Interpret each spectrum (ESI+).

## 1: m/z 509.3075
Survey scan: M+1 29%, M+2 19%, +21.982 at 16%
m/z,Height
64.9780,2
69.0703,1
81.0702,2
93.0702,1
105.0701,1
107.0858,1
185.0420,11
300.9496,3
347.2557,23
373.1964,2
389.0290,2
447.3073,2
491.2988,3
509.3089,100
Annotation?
Assigned ions: 491.2988 C26H44NaO7+, 347.2557 C20H36NaO3+, 185.0420 C6H10NaO5+, 81.0702 C6H9+. C26H46NaO8+; most likely C26H46O8 as [M+Na]+. No structure assigned. (p = 0.95). RT 6.4 min. Energy setting: 40.

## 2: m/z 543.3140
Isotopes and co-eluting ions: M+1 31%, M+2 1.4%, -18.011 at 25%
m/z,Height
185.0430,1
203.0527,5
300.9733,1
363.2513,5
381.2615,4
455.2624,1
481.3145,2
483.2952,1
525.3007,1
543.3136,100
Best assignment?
C26H48NaO10+; most likely C26H48O10 as [M+Na]+. No structure assigned. (p = 0.97). RT 6.1 min. Energy setting: 40.

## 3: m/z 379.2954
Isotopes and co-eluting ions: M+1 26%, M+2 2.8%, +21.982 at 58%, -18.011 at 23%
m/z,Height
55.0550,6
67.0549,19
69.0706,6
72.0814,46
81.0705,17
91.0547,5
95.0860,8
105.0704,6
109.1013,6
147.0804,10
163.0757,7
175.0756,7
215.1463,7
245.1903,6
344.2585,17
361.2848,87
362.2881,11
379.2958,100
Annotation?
Ion formula probably C22H39N2O3+. (p = 0.78). RT 6.4 min. Energy setting: 40.

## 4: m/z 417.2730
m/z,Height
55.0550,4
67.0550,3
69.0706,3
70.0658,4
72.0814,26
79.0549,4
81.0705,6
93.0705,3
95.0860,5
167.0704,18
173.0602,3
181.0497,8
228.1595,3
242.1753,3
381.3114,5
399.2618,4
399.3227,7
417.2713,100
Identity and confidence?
The ion is C22H38N2NaO4+. Another ion of the same compound would help confirm this. (p = 0.92). RT 6.1 min. Energy setting: 40.

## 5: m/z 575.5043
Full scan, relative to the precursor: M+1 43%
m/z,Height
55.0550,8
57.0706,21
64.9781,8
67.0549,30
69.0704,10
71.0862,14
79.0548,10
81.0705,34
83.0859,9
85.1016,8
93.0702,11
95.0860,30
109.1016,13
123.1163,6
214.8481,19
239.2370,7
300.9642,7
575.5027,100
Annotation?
Main product ions: 95.0860 C7H11+, 81.0705 C6H9+, 67.0549 C5H7+, 57.0706 C4H9+. C37H67O4+; most likely C37H68O5 as [M+H-H2O]+. No structure assigned. Likely class: Glycerolipids. (p = 0.91). RT 6.4 min. Energy setting: 40.

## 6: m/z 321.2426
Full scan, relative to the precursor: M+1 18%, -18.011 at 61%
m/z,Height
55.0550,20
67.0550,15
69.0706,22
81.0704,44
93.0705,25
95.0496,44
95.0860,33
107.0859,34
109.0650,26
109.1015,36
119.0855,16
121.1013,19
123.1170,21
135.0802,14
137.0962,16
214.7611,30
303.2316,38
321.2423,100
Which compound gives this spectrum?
The ion is C20H33O3+. (p = 1.00). RT 6.1 min. Energy setting: 40.

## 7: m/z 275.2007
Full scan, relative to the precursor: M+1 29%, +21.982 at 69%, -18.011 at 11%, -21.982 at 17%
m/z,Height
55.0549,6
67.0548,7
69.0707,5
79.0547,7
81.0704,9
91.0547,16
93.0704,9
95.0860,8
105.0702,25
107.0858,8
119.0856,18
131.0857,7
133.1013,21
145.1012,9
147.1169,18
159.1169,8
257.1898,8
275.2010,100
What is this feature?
The ion is C18H27O2+. Likely class: Fatty Acyls. (p = 1.00). RT 6.5 min. Energy setting: 40.

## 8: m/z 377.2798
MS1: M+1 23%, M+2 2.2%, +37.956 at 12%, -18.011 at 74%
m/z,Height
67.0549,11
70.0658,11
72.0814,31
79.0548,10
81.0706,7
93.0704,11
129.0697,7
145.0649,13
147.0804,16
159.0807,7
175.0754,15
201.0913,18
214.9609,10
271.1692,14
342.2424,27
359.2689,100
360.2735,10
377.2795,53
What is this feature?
The ion is C22H37N2O3+. (p = 0.99). RT 6.3 min. Energy setting: 40.

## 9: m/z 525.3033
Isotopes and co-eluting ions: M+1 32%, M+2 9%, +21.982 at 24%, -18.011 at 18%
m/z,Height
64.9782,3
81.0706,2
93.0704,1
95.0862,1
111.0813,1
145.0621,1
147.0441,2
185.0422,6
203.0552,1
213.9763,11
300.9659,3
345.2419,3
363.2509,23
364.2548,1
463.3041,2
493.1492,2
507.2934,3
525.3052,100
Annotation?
C26H46NaO9+; most likely C26H46O9 as [M+Na]+. No structure assigned. (p = 0.92). RT 6.0 min. Energy setting: 40.

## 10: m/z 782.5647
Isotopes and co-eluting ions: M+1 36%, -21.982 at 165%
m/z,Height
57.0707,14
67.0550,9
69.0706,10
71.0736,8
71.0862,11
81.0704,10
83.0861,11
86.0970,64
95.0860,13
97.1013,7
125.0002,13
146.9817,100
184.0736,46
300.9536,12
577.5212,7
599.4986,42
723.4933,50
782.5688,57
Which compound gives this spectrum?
Assigned ions: 723.4933 C39H73NaO8P+, 146.9817 C2H5NaO4P+, 95.0860 C7H11+, 86.0970 C5H12N+, 71.0862 C5H11+, 57.0707 C4H9+. Ion formula probably C42H82NNaO8P+. Likely class: Glycerophospholipids. (p = 0.64). RT 6.4 min. Energy setting: 40.

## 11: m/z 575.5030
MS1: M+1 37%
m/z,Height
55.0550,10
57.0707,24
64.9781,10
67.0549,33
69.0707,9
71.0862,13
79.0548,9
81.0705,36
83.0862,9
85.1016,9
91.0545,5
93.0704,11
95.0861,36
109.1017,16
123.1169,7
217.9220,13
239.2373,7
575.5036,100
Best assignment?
C37H67O4+; most likely C37H68O5 as [M+H-H2O]+. No structure assigned. Likely class: Glycerolipids. (p = 0.92). RT 6.5 min. Energy setting: 40.

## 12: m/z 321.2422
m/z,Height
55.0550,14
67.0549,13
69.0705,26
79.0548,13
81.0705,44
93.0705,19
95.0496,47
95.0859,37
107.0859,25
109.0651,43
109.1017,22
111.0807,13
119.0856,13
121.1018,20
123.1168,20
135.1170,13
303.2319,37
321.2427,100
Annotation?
The ion is C20H33O3+. (p = 1.00). RT 6.3 min. Energy setting: 40.

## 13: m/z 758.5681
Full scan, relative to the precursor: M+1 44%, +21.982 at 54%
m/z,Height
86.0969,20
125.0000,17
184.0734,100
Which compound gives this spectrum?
phosphatidylcholine; PC 34:2; C42H80NO8P; [M+H]+. RT 6.5 min. Energy setting: 40.

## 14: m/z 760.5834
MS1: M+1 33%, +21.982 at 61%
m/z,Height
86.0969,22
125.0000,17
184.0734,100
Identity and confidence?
phosphatidylcholine; PC 34:1; C42H82NO8P; [M+H]+. RT 6.4 min. Energy setting: 40.

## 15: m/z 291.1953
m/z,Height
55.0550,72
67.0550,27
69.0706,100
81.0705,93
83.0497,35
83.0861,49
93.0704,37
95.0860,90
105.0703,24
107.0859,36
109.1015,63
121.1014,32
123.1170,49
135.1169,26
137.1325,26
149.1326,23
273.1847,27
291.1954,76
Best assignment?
The ion is C18H27O3+. (p = 0.99). RT 6.1 min. Energy setting: 40.

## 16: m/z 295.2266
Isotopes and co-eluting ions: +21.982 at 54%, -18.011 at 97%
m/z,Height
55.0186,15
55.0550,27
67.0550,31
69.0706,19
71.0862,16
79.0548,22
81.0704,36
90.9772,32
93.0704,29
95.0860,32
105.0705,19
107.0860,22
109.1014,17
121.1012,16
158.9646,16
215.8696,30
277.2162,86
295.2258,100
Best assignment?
Losses: H2O (water) to 277.2162. Tentative: FA 18:3;O (C18H30O3, [M+H]+). (fatty acid). RT 6.4 min. Energy setting: 40.

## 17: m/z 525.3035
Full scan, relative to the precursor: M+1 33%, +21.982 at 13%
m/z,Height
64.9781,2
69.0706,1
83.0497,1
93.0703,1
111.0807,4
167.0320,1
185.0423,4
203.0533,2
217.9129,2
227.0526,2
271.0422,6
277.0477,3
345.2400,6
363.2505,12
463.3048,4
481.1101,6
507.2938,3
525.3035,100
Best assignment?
Main product ions: 363.2505 C20H36NaO4+, 345.2400 C20H34NaO3+, 271.0422 C9H12NaO8+. C26H46NaO9+; most likely C26H46O9 as [M+Na]+. No structure assigned. (p = 0.96). RT 6.2 min. Energy setting: 40.

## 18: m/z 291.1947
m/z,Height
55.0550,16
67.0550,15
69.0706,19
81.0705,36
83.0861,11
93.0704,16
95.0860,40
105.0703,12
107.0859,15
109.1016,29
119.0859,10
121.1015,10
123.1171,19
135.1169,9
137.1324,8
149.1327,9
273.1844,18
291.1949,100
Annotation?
Peaks explained: 95.0860 C7H11+, 81.0705 C6H9+. The ion is C18H27O3+. (p = 0.99). RT 6.2 min. Energy setting: 40.

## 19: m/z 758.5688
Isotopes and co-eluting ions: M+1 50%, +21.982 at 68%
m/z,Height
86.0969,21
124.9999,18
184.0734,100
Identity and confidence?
PC 34:2, C42H80NO8P, [M+H]+; phosphatidylcholine by its class-specific fragments. Sum composition; the individual chains are not resolved. RT 6.3 min. Energy setting: 40.

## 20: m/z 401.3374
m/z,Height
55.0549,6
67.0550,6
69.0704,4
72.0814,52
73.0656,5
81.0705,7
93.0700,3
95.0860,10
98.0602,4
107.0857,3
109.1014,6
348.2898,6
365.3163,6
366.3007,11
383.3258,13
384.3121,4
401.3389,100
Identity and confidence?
C22H45N2O4+; most likely C22H44N2O4 as [M+H]+. No structure assigned. (p = 0.95). RT 6.2 min. Energy setting: 40.

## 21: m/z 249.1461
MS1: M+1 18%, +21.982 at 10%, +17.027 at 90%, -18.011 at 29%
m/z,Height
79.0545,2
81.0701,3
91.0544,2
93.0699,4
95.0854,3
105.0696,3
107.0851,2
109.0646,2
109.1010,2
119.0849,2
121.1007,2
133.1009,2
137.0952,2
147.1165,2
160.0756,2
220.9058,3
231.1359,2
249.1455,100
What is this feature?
The ion is C13H22NaO3+. Another ion of the same compound would help confirm this. (p = 0.96). RT 6.3 min. Energy setting: 40.

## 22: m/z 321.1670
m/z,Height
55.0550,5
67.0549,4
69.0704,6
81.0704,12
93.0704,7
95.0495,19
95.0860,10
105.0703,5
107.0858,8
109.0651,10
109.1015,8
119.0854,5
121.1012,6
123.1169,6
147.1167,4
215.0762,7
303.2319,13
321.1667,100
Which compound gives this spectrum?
Peaks explained: 95.0860 C7H11+, 95.0495 C6H7O+, 81.0704 C6H9+. C16H26NaO5+; most likely C16H26O5 as [M+Na]+. No structure assigned. (p = 0.94). RT 6.2 min. Energy setting: 40.

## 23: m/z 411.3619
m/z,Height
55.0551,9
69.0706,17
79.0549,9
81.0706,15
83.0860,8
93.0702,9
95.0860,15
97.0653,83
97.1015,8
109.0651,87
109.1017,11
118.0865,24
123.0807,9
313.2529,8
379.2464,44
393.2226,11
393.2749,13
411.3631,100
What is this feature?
Main product ions: 109.1017 C8H13+, 109.0651 C7H9O+, 97.0653 C6H9O+, 95.0860 C7H11+, 81.0706 C6H9+, 69.0706 C5H9+. C29H47O+; most likely C29H46O as [M+H]+. No structure assigned. Likely class: Steroids and steroid derivatives. (p = 0.96). RT 6.3 min. Energy setting: 40.
Candidates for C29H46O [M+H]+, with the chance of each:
Stigmasta-4,22-dien-3-one, CCC(C=CC(C)C1CCC2C3CCC4=CC(=O)CCC4(C)C3CCC12C)C(C)C (0.13)
not listed (0.87)

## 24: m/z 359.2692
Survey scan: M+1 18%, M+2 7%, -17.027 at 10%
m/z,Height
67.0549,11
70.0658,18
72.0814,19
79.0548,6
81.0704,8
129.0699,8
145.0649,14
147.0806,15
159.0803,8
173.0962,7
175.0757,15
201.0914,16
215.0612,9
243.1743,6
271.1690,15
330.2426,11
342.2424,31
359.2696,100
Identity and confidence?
Ion formula probably C22H35N2O2+. (p = 0.76). RT 6.5 min. Energy setting: 40.

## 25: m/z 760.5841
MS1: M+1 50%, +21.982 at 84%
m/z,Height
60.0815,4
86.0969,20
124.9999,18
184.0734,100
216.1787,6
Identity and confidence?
PC 34:1, C42H82NO8P, [M+H]+; phosphatidylcholine by its class-specific fragments. RT 6.3 min. Energy setting: 40.

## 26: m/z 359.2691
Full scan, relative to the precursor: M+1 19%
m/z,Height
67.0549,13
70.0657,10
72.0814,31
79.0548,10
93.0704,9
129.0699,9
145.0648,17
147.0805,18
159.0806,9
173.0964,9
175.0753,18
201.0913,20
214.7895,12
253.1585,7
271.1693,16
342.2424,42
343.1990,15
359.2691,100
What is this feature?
The ion is C22H35N2O2+. Another ion of the same compound would help confirm this. (p = 0.95). RT 6.2 min. Energy setting: 40.

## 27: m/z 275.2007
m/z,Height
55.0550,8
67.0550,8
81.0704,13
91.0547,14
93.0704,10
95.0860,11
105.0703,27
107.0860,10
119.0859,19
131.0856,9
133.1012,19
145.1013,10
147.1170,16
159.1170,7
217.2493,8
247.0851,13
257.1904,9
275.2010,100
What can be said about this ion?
The ion is C18H27O2+. Likely class: Fatty Acyls. (p = 1.00). RT 6.1 min. Energy setting: 40.

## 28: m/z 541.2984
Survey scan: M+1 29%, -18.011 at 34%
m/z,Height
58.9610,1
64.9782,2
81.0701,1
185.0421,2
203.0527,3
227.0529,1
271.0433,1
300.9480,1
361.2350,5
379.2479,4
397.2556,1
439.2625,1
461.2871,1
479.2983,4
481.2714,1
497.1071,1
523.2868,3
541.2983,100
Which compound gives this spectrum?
Peaks explained: 479.2983 C25H44NaO7+, 361.2350 C20H34NaO4+, 203.0527 C6H12NaO6+. C26H46NaO10+; most likely C26H46O10 as [M+Na]+. No structure assigned. (p = 0.97). RT 6.1 min. Energy setting: 40.

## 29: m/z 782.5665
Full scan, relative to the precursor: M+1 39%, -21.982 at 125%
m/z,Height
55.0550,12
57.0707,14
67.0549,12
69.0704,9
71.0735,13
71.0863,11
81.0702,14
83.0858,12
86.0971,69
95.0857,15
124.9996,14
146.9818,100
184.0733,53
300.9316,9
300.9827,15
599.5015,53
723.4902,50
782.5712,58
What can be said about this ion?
Assigned ions: 599.5015 C37H68NaO4+, 146.9818 C2H5NaO4P+, 95.0857 C7H11+, 86.0971 C5H12N+, 81.0702 C6H9+, 57.0707 C4H9+. Ion formula probably C42H82NNaO8P+. Likely class: Glycerophospholipids. (p = 0.64). RT 6.4 min. Energy setting: 40.

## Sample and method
Organism or sample type: Triticum aestivum
Acquired on: Thermo Q Exactive HF-X Orbitrap
Sample metadata: strain: Zhoumai 22; extract: 80% methanol; material: grain; method: positive polarity, C18; chromatography: Reversed phase; Thermo Hypersil GOLD C18 (100 x 2.1mm, 1.9um); sample source: wheat grains
Project: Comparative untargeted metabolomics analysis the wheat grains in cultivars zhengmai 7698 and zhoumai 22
